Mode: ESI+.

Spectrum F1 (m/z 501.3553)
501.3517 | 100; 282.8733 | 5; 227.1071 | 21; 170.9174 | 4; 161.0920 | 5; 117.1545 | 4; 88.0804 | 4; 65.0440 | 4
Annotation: No confident match or formula. Retention time: 403 s.

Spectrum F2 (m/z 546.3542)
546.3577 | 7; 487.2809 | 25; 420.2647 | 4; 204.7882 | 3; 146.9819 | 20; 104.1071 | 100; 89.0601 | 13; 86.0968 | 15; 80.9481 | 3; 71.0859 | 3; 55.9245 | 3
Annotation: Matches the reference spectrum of LPC 18:0: C26H54NO7P, ion [M+Na]+. The spectrum gives chain length, not branching or attachment site. (lysophosphatidylcholine). Retention time: 414 s.

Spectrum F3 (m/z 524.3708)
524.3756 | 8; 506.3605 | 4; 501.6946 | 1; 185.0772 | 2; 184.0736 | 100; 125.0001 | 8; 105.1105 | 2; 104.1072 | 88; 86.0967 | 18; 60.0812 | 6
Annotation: Level 3: LPC 18:0 | C26H54NO7P | [M+H]+. Branching and the place of the chain on the backbone are not determined. Retention time: 411 s.

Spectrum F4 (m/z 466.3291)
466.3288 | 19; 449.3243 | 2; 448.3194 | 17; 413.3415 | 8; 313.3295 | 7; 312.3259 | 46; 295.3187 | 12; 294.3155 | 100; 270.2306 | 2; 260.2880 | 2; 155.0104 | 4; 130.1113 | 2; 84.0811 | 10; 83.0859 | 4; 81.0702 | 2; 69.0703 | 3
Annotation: Main product ions: 448.3194 C23H47NO5P+, 312.3259 C20H42NO+, 294.3155 C20H40N+. Ion C23H49NO6P+, likely [M+H]+ of C23H48NO6P; structure open. Class: Glycerophospholipids. Retention time: 420 s.
Ranked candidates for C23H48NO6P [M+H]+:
CCCCCCCCC=CCCCCCCCCNCCOP(=O)(O)OCC(O)CO (in silico) 0.09
something else 0.91

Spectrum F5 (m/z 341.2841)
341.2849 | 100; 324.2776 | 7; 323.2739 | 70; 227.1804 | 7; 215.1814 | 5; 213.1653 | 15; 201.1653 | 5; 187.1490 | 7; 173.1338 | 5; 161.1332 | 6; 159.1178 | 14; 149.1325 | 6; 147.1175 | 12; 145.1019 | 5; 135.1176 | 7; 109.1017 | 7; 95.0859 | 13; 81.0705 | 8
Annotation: Main product ions: 323.2739 C24H35+, 159.1178 C12H15+, 147.1175 C11H15+, 109.1017 C8H13+, 95.0859 C7H11+, 81.0705 C6H9+. Composition C24H37O+; not identified further. Class: Steroids and steroid derivatives. Retention time: 397 s.

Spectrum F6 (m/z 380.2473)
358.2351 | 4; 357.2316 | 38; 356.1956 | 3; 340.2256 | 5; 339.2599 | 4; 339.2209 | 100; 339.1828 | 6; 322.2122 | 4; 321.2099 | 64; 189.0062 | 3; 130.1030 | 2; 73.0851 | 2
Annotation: Not annotated. Retention time: 418 s.

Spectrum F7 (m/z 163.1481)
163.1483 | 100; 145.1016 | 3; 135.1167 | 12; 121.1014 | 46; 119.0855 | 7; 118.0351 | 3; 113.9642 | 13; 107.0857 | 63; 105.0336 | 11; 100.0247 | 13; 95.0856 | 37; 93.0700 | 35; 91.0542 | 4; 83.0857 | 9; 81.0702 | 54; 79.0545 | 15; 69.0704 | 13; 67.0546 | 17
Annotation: Composition C12H19+; not identified further. Retention time: 405 s.

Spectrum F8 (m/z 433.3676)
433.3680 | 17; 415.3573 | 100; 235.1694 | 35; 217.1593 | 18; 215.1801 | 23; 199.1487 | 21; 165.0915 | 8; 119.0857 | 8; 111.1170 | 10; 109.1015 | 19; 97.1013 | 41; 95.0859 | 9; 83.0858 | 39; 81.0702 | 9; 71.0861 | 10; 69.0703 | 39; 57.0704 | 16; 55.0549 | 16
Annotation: Ion formula probably C28H49O3+. Retention time: 419 s.

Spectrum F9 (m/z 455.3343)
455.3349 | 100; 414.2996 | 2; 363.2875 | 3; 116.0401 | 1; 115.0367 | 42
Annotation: Fragments: 363.2875 C21H40NaO3+, 115.0367 C3H8NaO3+. Ion C24H48NaO6+, likely [M+Na]+ of C24H48O6; structure open. Class: Fatty Acyls. Retention time: 418 s.

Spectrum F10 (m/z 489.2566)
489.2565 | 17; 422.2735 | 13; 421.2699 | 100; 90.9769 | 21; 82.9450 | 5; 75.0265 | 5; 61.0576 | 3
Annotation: Unassigned. Retention time: 405 s.

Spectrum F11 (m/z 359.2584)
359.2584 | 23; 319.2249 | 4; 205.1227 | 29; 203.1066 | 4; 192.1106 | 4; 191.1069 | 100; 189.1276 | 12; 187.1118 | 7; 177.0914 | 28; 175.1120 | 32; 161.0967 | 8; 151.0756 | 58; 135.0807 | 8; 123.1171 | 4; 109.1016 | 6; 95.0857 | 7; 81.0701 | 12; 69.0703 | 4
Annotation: Composition C23H35O3+; not identified further. Retention time: 410 s.

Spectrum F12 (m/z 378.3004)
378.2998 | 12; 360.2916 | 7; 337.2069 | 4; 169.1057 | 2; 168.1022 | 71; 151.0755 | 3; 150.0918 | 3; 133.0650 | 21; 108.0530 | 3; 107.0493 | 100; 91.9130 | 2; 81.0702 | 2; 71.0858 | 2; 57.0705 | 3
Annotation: Composition C23H40NO3+; not identified further. Class: Benzene and substituted derivatives. Retention time: 397 s.

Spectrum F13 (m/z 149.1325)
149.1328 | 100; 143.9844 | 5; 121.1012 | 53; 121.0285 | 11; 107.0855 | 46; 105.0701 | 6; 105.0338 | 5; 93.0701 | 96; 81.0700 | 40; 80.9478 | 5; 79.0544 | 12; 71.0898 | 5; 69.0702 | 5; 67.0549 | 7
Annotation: Composition C11H17+; not identified further. Retention time: 396 s.

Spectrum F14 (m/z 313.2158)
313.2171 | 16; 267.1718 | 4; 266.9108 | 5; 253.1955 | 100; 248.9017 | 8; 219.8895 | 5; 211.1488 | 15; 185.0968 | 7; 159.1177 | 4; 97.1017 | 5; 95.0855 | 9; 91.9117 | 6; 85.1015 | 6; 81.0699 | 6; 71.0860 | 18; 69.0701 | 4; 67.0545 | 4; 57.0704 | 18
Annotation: Fragment formulas: 253.1955 C19H25+, 71.0860 C5H11+. Composition C21H29O2+; not identified further. Retention time: 400 s.
Ranked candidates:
COC(=O)C1(C)CCCC2(C)c3ccc(C(C)C)cc3C(O)CC12 as [M+H-H2O]+ 0.14
COC(=O)C12CCCC(C)(C)C1C=Cc1cc(C(C)C)ccc12 as [M+H]+ 0.04
something else 0.82

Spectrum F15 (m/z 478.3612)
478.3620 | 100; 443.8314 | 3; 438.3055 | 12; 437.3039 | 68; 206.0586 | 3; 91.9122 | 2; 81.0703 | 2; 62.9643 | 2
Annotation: Not annotated. Retention time: 411 s.

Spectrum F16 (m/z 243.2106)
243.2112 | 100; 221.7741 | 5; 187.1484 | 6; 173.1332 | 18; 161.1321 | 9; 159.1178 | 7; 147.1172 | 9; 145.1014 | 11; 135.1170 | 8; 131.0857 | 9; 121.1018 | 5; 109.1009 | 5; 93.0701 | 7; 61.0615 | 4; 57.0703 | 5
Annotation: Fragment formulas: 173.1332 C13H17+, 145.1014 C11H13+. Composition C18H27+; not identified further. Retention time: 406 s.

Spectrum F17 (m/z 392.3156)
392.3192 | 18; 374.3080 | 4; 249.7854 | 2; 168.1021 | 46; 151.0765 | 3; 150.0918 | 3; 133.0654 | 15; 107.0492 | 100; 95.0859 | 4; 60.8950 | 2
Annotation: Ion C24H42NO3+, likely [M+H]+ of C24H41NO3; structure open. Class: Benzene and substituted derivatives. Retention time: 416 s.
Ranked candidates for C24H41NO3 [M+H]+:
CCCCCCCCCCCCCCC(=O)NC(CO)Cc1ccc(O)cc1 (in silico) 0.16
something else 0.84

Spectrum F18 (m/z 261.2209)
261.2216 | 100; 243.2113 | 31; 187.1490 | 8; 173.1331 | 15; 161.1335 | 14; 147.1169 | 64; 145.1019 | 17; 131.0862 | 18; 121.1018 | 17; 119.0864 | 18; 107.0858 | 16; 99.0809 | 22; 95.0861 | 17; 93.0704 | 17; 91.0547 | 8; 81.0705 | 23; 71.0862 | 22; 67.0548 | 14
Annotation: Composition C18H29O+; not identified further. Class: Fatty Acyls. Retention time: 404 s.

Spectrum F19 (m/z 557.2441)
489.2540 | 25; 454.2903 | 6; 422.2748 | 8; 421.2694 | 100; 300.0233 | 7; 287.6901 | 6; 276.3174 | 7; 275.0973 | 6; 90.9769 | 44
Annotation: Not annotated. Retention time: 406 s.

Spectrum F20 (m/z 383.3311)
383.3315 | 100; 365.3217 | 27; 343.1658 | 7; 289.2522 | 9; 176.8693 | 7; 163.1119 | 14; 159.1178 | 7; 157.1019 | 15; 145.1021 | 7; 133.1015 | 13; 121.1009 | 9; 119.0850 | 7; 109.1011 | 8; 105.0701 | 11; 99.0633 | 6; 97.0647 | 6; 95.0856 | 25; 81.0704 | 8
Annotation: Composition C27H43O+; not identified further. Class: Steroids and steroid derivatives. Retention time: 416 s.

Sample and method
Species: Rattus norvegicus
Mass spectrometer: Q Exactive
Preparation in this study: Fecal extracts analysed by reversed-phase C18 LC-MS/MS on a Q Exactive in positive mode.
Setting: chronic disruption of rhythms
Material: feces
Treatment: control diet
Study: ONR Primary - Rat - fecal
Keywords: ONR, Stool, metabolomics, sleep, GNPS
